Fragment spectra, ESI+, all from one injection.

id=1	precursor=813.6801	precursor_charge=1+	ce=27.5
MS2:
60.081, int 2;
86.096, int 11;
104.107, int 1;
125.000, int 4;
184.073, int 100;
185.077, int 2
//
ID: [M+H]+ of SM 42:2;O2, C47H93N2O6P (rule-based lipid annotation).
Peak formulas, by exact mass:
  m/z 86.096 C5H12N+

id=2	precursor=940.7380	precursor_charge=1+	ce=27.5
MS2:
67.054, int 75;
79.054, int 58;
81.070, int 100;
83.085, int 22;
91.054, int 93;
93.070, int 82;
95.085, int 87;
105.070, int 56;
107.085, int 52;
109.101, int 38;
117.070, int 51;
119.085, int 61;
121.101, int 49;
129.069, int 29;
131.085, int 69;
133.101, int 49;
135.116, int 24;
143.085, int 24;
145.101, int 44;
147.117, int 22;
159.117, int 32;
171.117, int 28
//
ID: Best ion formula, uncertain: C61H98NO6+.
Peak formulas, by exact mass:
  m/z 67.054 C5H7+
  m/z 79.054 C6H7+
  m/z 81.070 C6H9+
  m/z 83.085 C6H11+
  m/z 91.054 C7H7+
  m/z 93.070 C7H9+
  m/z 95.085 C7H11+
  m/z 105.070 C8H9+
  m/z 107.085 C8H11+
  m/z 109.101 C8H13+
  m/z 117.070 C9H9+
  m/z 119.085 C9H11+
  m/z 121.101 C9H13+
  m/z 129.069 C10H9+
  m/z 131.085 C10H11+
  m/z 133.101 C10H13+
  m/z 135.116 C10H15+
  m/z 143.085 C11H11+
  m/z 145.101 C11H13+
  m/z 147.117 C11H15+
  m/z 159.117 C12H15+
  m/z 171.117 C13H15+

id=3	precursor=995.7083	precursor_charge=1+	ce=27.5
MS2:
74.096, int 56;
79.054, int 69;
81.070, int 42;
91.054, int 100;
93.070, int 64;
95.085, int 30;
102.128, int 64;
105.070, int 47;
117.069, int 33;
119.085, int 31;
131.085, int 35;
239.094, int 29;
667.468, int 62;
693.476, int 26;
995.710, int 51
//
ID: Best ion formula, uncertain: C65H96NaO6+.
Peak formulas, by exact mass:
  m/z 79.054 C6H7+
  m/z 81.070 C6H9+
  m/z 91.054 C7H7+
  m/z 93.070 C7H9+
  m/z 95.085 C7H11+
  m/z 105.070 C8H9+
  m/z 117.069 C9H9+
  m/z 119.085 C9H11+
  m/z 131.085 C10H11+
  m/z 667.468 C43H64NaO4+
  m/z 995.710 C65H96NaO6+ precursor

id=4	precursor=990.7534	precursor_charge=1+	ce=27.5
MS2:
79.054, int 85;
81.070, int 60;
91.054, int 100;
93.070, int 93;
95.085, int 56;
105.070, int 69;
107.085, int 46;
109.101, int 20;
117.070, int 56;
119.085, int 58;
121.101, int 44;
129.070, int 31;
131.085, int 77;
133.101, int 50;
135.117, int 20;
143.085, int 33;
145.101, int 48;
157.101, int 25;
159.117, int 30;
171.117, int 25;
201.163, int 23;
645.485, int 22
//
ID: Likely formula C65H96O6 ([M+NH4]+, ion C65H100NO6+). Likely class: Glycerolipids.
Peak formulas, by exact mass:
  m/z 79.054 C6H7+
  m/z 81.070 C6H9+
  m/z 91.054 C7H7+
  m/z 93.070 C7H9+
  m/z 95.085 C7H11+
  m/z 105.070 C8H9+
  m/z 107.085 C8H11+
  m/z 109.101 C8H13+
  m/z 117.070 C9H9+
  m/z 119.085 C9H11+
  m/z 121.101 C9H13+
  m/z 129.070 C10H9+
  m/z 131.085 C10H11+
  m/z 133.101 C10H13+
  m/z 135.117 C10H15+
  m/z 143.085 C11H11+
  m/z 145.101 C11H13+
  m/z 157.101 C12H13+
  m/z 159.117 C12H15+
  m/z 171.117 C13H15+
  m/z 201.163 C15H21+
  m/z 645.485 C43H65O4+

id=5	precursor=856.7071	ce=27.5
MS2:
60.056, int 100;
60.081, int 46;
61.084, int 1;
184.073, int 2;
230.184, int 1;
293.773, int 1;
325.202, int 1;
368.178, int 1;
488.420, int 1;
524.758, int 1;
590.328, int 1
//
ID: No confident match or formula.
